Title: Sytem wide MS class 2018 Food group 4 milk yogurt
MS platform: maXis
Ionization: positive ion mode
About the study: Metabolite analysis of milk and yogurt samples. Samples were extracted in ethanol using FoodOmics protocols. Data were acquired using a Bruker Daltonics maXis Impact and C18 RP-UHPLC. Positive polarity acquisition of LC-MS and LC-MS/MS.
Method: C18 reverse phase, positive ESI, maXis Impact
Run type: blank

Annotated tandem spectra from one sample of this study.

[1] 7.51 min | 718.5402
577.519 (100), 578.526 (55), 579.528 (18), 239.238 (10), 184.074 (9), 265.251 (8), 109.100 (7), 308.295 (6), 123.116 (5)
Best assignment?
Ion formula C39H77NO8P+; adduct and structure open. Class: Glycerophospholipids. Confidence 1.00.
Assigned peaks: 123.116: C9H15+ | 239.238: C16H31O+ | 308.295: C20H38NO+ | 577.519: C37H69O4+ | 578.526: C33H73NO4P+

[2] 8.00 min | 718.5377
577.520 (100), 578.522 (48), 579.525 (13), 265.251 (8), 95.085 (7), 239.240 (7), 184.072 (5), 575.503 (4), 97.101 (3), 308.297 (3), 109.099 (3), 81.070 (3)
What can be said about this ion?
phosphatidylethanolamine; PE 34:1; C39H76NO8P; [M+H]+.
Assigned peaks: 95.085: C7H11+ | 577.520: C37H69O4+

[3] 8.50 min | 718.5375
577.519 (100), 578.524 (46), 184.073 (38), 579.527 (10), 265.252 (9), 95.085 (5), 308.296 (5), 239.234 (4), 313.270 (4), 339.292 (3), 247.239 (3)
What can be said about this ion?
Ion formula C39H77NO8P+; adduct and structure open. Class: Glycerophospholipids. Confidence 1.00.
Assigned peaks: 95.085: C7H11+ | 265.252: C18H33O+ | 308.296: C20H38NO+ | 577.519: C37H69O4+

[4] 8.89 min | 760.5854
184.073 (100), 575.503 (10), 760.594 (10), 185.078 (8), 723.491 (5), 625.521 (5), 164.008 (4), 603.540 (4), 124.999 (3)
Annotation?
[M+H]+ of PC 34:1, C42H82NO8P (rule-based lipid annotation).
Assigned peaks: 575.503: C37H67O4+ | 625.521: C41H69O4+ | 760.594: C42H83NO8P+ (precursor)

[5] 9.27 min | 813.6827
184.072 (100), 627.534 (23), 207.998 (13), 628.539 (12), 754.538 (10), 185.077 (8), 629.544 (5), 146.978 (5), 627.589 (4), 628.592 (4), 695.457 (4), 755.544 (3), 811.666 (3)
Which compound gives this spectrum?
Ion C47H94N2O6P+, likely [M+H]+ of C47H93N2O6P; structure open. Class: Sphingolipids. Confidence 0.91.

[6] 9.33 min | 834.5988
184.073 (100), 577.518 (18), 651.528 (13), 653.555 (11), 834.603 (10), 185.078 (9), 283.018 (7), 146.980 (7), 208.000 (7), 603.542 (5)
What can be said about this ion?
Lipid PC 40:6 (C48H84NO8P, [M+H]+); chains and positions are not fixed. Confidence 0.93.
Assigned peaks: 208.000: C5H7NO6P+ | 577.518: C37H69O4+ | 653.555: C46H71NO+• | 834.603: C48H85NO8P+ (precursor)

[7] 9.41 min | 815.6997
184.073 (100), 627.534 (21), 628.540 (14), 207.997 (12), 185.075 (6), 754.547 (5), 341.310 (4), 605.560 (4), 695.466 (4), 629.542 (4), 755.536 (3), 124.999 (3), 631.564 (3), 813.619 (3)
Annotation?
Lipid SM 42:1;O2 (C47H95N2O6P, [M+H]+); chains and positions are not fixed. Confidence 1.00.
Assigned peaks: 605.560: C38H73N2O3+

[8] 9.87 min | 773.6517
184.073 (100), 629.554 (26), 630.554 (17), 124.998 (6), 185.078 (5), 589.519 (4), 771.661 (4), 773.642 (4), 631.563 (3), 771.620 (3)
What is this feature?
Fragments are those of a sphingomyelin. Mass fits SM 39:1;O2, C44H89N2O6P, as [M+H]+. Sum composition; the individual chains are not resolved.
Assigned peaks: 124.998: C4HN2O3+

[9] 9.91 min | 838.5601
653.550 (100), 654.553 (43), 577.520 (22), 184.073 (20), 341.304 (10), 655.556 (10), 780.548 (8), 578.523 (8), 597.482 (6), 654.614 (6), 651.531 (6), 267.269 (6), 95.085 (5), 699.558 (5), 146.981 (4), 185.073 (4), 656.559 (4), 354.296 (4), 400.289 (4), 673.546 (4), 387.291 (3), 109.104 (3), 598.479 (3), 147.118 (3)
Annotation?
Ion C46H81NO10P+, likely [M+H]+ of C46H80NO10P; structure open. Class: Glycerophospholipids. Confidence 0.96.
Assigned peaks: 95.085: C7H11+ | 267.269: C18H35O+ | 341.304: C21H41O3+ | 577.520: C37H69O4+ | 651.531: C36H76O7P+ | 699.558: C44H75O6+

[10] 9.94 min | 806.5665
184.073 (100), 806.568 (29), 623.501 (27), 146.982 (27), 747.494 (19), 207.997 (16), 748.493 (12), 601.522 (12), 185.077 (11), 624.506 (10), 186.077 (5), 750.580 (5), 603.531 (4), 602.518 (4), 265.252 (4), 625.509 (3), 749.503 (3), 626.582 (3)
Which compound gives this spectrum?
Ion C46H81NO8P+, likely [M+H]+ of C46H80NO8P; structure open. Class: Glycerophospholipids. Confidence 0.94.
Assigned peaks: 747.494: C43H72O8P+ | 748.493: C42H71NO8P+ | 750.580: C44H81NO6P+ | 806.568: C46H81NO8P+ (precursor)

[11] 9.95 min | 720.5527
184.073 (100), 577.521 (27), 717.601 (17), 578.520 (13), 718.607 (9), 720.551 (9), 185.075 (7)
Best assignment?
Level 3: PC 31:0 | C39H78NO8P | [M+H]+. Only the total of carbons and double bonds is known.
Assigned peaks: 577.521: C37H69O4+ | 720.551: C39H79NO8P+ (precursor)

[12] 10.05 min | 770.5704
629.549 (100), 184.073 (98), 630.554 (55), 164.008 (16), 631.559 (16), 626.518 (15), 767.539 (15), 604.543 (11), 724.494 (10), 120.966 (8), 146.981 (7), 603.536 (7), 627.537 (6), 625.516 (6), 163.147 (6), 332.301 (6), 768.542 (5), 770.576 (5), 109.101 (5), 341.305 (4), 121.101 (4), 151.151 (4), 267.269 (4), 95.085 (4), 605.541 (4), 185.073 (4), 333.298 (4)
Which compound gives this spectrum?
Ion formula C43H81NO8P+; adduct and structure open. Class: Glycerophospholipids. Confidence 0.99.
Assigned peaks: 95.085: C7H11+ | 109.101: C8H13+ | 121.101: C9H13+ | 267.269: C18H35O+ | 341.305: C21H41O3+ | 603.536: C39H71O4+ | 627.537: C41H71O4+ | 629.549: C41H73O4+ | 770.576: C43H81NO8P+ (precursor)

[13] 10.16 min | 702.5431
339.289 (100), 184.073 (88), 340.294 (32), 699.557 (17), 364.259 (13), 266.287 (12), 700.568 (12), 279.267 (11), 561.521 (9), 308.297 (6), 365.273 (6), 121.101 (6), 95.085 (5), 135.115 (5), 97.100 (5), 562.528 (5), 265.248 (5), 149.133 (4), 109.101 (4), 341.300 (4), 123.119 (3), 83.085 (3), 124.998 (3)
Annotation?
The ion is best explained as C39H77NO7P+.
Assigned peaks: 95.085: C7H11+ | 97.100: C7H13+ | 109.101: C8H13+ | 121.101: C9H13+ | 149.133: C11H17+ | 279.267: C19H35O+ | 339.289: C21H39O3+

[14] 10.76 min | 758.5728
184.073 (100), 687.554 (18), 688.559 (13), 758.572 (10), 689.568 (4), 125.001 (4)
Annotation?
phosphatidylcholine; PC 34:2; C42H80NO8P; [M+H]+. Only the total of carbons and double bonds is known.
Assigned peaks: 125.001: C2H6O4P+ | 758.572: C42H81NO8P+ (precursor)

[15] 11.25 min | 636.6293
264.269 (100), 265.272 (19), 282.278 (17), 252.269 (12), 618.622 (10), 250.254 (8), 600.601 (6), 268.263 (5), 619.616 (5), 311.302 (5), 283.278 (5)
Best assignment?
Fragments are those of a ceramide. Mass fits Cer 18:1;O2/23:0, C41H81NO3, as [M+H]+. Double-bond positions are not determined.
Assigned peaks: 250.254: C17H32N+ | 252.269: C17H34N+ | 264.269: C18H34N+ | 268.263: C17H34NO+ | 282.278: C18H36NO+ | 618.622: C41H80NO2+

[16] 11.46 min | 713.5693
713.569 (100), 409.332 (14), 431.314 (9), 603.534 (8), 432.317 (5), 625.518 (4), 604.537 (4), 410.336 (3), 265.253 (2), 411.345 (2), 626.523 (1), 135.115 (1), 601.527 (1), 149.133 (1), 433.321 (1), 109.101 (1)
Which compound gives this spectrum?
Ion C43H78NaO6+, likely [M+Na]+ of C43H78O6; structure open. Class: Glycerolipids. Confidence 0.98.
Assigned peaks: 109.101: C8H13+ | 149.133: C11H17+ | 265.253: C18H33O+ | 409.332: C25H45O4+ | 713.569: C43H78NaO6+ (precursor)

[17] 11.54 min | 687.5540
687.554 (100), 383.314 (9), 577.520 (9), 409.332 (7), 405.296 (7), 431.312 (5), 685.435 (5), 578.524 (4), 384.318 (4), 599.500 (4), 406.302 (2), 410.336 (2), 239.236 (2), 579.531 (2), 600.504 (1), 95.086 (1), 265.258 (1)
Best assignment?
Ion C41H76NaO6+, likely [M+Na]+ of C41H76O6; structure open. Class: Glycerolipids. Confidence 1.00.
Assigned peaks: 95.086: C7H11+ | 405.296: C23H42NaO4+ | 409.332: C25H45O4+ | 431.312: C25H44NaO4+ | 577.520: C37H69O4+ | 579.531: C35H72NaO4+ | 599.500: C37H68NaO4+ | 687.554: C41H76NaO6+ (precursor)

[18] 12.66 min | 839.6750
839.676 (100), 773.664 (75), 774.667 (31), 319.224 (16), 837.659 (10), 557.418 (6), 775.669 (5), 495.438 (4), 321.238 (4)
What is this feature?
Unknown.

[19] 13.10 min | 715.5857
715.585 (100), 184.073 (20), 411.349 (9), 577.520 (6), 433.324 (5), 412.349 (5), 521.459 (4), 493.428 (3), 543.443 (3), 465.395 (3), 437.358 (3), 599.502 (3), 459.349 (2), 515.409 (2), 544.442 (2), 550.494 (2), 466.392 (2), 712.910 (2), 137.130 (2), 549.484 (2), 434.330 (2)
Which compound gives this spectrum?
No annotation.

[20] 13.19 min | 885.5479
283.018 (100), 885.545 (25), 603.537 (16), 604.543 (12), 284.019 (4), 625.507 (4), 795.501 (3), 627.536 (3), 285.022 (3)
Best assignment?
Ion C45H83NaO13P+, likely [M+Na]+ of C45H83O13P; structure open. Class: Glycerophospholipids. Confidence 0.95.
Assigned peaks: 283.018: C6H13NaO9P+ | 603.537: C39H71O4+ | 885.545: C45H83NaO13P+ (precursor)

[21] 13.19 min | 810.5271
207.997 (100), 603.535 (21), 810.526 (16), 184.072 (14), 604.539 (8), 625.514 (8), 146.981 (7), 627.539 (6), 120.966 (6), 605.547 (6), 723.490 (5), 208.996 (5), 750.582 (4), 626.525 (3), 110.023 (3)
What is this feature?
Ion C42H78NNaO10P+, likely [M+Na]+ of C42H78NO10P; structure open. Class: Glycerophospholipids. Confidence 0.98.
Assigned peaks: 207.997: C3H8NNaO6P+ | 605.547: C37H74NaO4+ | 810.526: C42H78NNaO10P+ (precursor)
